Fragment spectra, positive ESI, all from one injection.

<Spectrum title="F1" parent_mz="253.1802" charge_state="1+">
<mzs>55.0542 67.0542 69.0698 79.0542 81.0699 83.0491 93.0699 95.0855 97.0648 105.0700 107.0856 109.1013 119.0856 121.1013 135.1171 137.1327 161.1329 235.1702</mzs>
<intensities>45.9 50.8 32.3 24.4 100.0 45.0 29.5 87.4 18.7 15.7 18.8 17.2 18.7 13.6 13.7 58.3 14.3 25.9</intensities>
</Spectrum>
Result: Ion formula C15H25O3+; adduct and structure open. RT = 5.4 min.
Peak formulas, by exact mass: 161.1329 = C12H17+; 137.1327 = C10H17+; 135.1171 = C10H15+; 121.1013 = C9H13+; 119.0856 = C9H11+; 109.1013 = C8H13+; 107.0856 = C8H11+; 105.0700 = C8H9+; 97.0648 = C6H9O+; 95.0855 = C7H11+; 93.0699 = C7H9+; 83.0491 = C5H7O+; 81.0699 = C6H9+; 79.0542 = C6H7+; 69.0698 = C5H9+; 67.0542 = C5H7+; 55.0542 = C4H7+

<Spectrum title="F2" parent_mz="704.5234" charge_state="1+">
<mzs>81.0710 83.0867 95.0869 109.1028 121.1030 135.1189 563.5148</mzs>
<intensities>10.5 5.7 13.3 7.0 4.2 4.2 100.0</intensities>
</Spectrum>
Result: Ion formula C38H75NO8P+; adduct and structure open. Likely class: Glycerophospholipids. RT = 5.4 min.
Peak formulas, by exact mass: 563.5148 = C33H72O4P+

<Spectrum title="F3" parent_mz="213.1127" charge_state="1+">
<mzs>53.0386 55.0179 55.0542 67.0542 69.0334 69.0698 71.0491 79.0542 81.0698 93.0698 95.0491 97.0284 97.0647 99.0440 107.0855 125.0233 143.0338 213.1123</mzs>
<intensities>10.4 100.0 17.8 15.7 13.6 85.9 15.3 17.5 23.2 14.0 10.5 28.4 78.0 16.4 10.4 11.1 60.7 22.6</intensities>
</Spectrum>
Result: Ion formula C11H17O4+; adduct and structure open. RT = 5.5 min.
Peak formulas, by exact mass: 213.1123 = C11H17O4+ precursor; 143.0338 = C6H7O4+; 125.0233 = C6H5O3+; 107.0855 = C8H11+; 99.0440 = C5H7O2+; 97.0647 = C6H9O+; 97.0284 = C5H5O2+; 95.0491 = C6H7O+; 93.0698 = C7H9+; 81.0698 = C6H9+; 79.0542 = C6H7+; 71.0491 = C4H7O+; 69.0698 = C5H9+; 69.0334 = C4H5O+; 67.0542 = C5H7+; 55.0542 = C4H7+; 55.0179 = C3H3O+; 53.0386 = C4H5+

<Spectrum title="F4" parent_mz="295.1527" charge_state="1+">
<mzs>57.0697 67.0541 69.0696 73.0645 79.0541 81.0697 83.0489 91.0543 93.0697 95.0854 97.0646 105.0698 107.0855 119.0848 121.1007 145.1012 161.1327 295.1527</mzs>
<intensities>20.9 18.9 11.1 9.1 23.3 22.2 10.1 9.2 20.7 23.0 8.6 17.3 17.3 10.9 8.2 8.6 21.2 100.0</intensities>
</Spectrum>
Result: Ion formula C14H24NaO5+; adduct and structure open. Another ion of the same compound would help confirm this. RT = 5.5 min.
Peak formulas, by exact mass: 295.1527 = C14H24NaO5+ precursor; 161.1327 = C12H17+; 145.1012 = C11H13+; 121.1007 = C9H13+; 119.0848 = C9H11+; 107.0855 = C8H11+; 105.0698 = C8H9+; 97.0646 = C6H9O+; 95.0854 = C7H11+; 93.0697 = C7H9+; 91.0543 = C7H7+; 83.0489 = C5H7O+; 81.0697 = C6H9+; 79.0541 = C6H7+; 73.0645 = C4H9O+; 69.0696 = C5H9+; 67.0541 = C5H7+; 57.0697 = C4H9+

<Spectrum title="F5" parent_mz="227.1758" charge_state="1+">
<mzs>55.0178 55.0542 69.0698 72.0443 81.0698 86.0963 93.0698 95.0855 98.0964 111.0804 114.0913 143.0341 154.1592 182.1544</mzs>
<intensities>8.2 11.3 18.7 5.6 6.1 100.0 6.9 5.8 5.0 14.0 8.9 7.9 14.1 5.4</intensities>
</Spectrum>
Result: Likely formula C12H22N2O2 ([M+H]+, ion C12H23N2O2+). Likely class: Carboxylic acids and derivatives. RT = 5.5 min.
Structure candidates for C12H22N2O2 [M+H]+, most likely first: Cyclo(L-leucyl-leucyl), CC(C)CC1NC(=O)C(CC(C)C)NC1=O: 11%; Cyclo-(Leu-Ile), CCC(C)C1N=C(O)C(CC(C)C)N=C1O: 7%; cyclo(L-isoleucyl-isoleucyl), CCC(C)C1NC(=O)C(C(C)CC)NC1=O: 3%; none of these: 79%
Peak formulas, by exact mass: 182.1544 = C11H20NO+; 154.1592 = C10H20N+; 114.0913 = C6H12NO+; 111.0804 = C7H11O+; 98.0964 = C6H12N+; 95.0855 = C7H11+; 93.0698 = C7H9+; 86.0963 = C5H12N+; 81.0698 = C6H9+; 72.0443 = C3H6NO+; 69.0698 = C5H9+; 55.0542 = C4H7+; 55.0178 = C3H3O+

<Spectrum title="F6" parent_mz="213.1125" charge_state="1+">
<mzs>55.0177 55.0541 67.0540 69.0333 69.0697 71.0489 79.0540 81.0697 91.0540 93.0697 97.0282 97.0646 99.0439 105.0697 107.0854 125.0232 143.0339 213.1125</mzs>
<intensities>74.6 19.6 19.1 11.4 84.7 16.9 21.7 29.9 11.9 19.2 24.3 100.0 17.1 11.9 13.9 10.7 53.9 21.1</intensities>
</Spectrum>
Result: Ion formula C11H17O4+; adduct and structure open. RT = 5.6 min.
Peak formulas, by exact mass: 213.1125 = C11H17O4+ precursor; 143.0339 = C6H7O4+; 125.0232 = C6H5O3+; 107.0854 = C8H11+; 105.0697 = C8H9+; 99.0439 = C5H7O2+; 97.0646 = C6H9O+; 97.0282 = C5H5O2+; 93.0697 = C7H9+; 91.0540 = C7H7+; 81.0697 = C6H9+; 79.0540 = C6H7+; 71.0489 = C4H7O+; 69.0697 = C5H9+; 69.0333 = C4H5O+; 67.0540 = C5H7+; 55.0541 = C4H7+; 55.0177 = C3H3O+

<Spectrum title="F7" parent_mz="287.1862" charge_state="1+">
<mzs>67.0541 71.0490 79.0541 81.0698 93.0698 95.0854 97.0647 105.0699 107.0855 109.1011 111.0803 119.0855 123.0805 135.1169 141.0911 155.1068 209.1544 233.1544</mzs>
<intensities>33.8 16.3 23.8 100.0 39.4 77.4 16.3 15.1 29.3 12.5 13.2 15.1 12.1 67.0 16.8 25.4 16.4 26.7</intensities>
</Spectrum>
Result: Best ion formula, uncertain: C15H27O5+. RT = 5.6 min.
Peak formulas, by exact mass: 209.1544 = C13H21O2+; 155.1068 = C9H15O2+; 141.0911 = C8H13O2+; 135.1169 = C10H15+; 123.0805 = C8H11O+; 119.0855 = C9H11+; 111.0803 = C7H11O+; 109.1011 = C8H13+; 107.0855 = C8H11+; 105.0699 = C8H9+; 97.0647 = C6H9O+; 95.0854 = C7H11+; 93.0698 = C7H9+; 81.0698 = C6H9+; 79.0541 = C6H7+; 71.0490 = C4H7O+; 67.0541 = C5H7+

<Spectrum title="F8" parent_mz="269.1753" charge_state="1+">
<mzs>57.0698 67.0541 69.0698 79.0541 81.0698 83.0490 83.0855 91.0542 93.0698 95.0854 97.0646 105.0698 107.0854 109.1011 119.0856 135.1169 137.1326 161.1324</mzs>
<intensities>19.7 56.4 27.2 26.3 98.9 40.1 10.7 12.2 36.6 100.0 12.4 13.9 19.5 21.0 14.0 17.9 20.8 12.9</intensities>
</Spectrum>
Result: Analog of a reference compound (C=C(C(=O)O)C1CCC2(C)CCCC(=C)C2C1O); mass difference +18.0106, +H2O. (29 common, 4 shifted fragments) That gives C15H25O4+. Treat the relationship as a lead only. RT = 5.6 min.
Peak formulas, by exact mass: 161.1324 = C12H17+; 119.0856 = C9H11+; 109.1011 = C8H13+; 107.0854 = C8H11+; 105.0698 = C8H9+; 97.0646 = C6H9O+; 95.0854 = C7H11+; 93.0698 = C7H9+; 91.0542 = C7H7+; 83.0855 = C6H11+; 81.0698 = C6H9+; 79.0541 = C6H7+; 69.0698 = C5H9+; 67.0541 = C5H7+

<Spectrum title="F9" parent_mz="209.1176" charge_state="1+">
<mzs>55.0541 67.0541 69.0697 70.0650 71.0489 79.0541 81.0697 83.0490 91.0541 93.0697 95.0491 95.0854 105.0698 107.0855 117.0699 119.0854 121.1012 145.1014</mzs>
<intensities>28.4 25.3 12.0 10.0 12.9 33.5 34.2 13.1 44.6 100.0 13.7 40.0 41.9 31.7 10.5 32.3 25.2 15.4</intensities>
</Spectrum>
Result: Ion formula C12H17O3+; adduct and structure open. RT = 5.6 min.
Peak formulas, by exact mass: 145.1014 = C11H13+; 121.1012 = C9H13+; 119.0854 = C9H11+; 117.0699 = C9H9+; 107.0855 = C8H11+; 105.0698 = C8H9+; 95.0854 = C7H11+; 95.0491 = C6H7O+; 93.0697 = C7H9+; 91.0541 = C7H7+; 83.0490 = C5H7O+; 81.0697 = C6H9+; 79.0541 = C6H7+; 71.0489 = C4H7O+; 69.0697 = C5H9+; 67.0541 = C5H7+; 55.0541 = C4H7+

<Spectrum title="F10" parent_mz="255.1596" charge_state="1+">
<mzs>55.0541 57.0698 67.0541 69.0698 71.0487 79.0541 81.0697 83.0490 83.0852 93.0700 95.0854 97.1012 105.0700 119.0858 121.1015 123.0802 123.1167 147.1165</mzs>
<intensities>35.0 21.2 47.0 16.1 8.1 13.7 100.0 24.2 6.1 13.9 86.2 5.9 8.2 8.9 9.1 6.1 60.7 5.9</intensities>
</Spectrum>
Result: Ion formula C14H23O4+; adduct and structure open. RT = 5.6 min.
Peak formulas, by exact mass: 147.1165 = C11H15+; 123.1167 = C9H15+; 123.0802 = C8H11O+; 121.1015 = C9H13+; 119.0858 = C9H11+; 105.0700 = C8H9+; 97.1012 = C7H13+; 95.0854 = C7H11+; 93.0700 = C7H9+; 83.0852 = C6H11+; 83.0490 = C5H7O+; 81.0697 = C6H9+; 79.0541 = C6H7+; 71.0487 = C4H7O+; 69.0698 = C5H9+; 67.0541 = C5H7+; 57.0698 = C4H9+; 55.0541 = C4H7+

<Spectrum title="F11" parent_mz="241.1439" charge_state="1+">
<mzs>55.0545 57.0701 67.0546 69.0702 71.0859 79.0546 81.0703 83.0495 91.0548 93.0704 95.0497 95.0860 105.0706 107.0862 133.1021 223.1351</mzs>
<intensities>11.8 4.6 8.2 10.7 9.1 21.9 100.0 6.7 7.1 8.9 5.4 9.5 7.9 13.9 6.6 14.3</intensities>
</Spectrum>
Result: Likely formula C13H20O4 ([M+H]+, ion C13H21O4+). RT = 5.7 min.
Peak formulas, by exact mass: 107.0862 = C8H11+; 105.0706 = C8H9+; 95.0860 = C7H11+; 95.0497 = C6H7O+; 93.0704 = C7H9+; 91.0548 = C7H7+; 83.0495 = C5H7O+; 81.0703 = C6H9+; 79.0546 = C6H7+; 71.0859 = C5H11+; 69.0702 = C5H9+; 67.0546 = C5H7+; 57.0701 = C4H9+; 55.0545 = C4H7+

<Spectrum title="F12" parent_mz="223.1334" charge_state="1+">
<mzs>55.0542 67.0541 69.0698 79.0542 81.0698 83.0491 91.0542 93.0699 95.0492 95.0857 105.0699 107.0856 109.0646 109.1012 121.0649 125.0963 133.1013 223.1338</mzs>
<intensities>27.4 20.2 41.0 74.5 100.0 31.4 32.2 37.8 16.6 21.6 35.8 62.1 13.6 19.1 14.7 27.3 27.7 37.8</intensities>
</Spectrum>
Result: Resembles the [M+H]+ spectrum of Jasmonic acid (CCC=CCC1C(=O)CCC1CC(=O)O, m/z 211.1329); the precursor differs by +C. 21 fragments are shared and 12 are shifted. Likely C13H18O3, observed as [M+H]+. The formula is firmer than the structure. RT = 5.7 min.
Peak formulas, by exact mass: 223.1338 = C13H19O3+ precursor; 133.1013 = C10H13+; 121.0649 = C8H9O+; 109.1012 = C8H13+; 109.0646 = C7H9O+; 107.0856 = C8H11+; 105.0699 = C8H9+; 95.0857 = C7H11+; 95.0492 = C6H7O+; 93.0699 = C7H9+; 91.0542 = C7H7+; 83.0491 = C5H7O+; 81.0698 = C6H9+; 79.0542 = C6H7+; 69.0698 = C5H9+; 67.0541 = C5H7+; 55.0542 = C4H7+

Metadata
Source: Streptomyces coelicolor
Instrument: Orbitrap ID-X
Sample metadata: method: Orbitrap ID-X LC-MS/MS; extract: ethyl acetate
Dataset: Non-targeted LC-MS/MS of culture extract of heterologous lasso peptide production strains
Keywords: Lasso Peptides, Heterologous Production, Natural Products
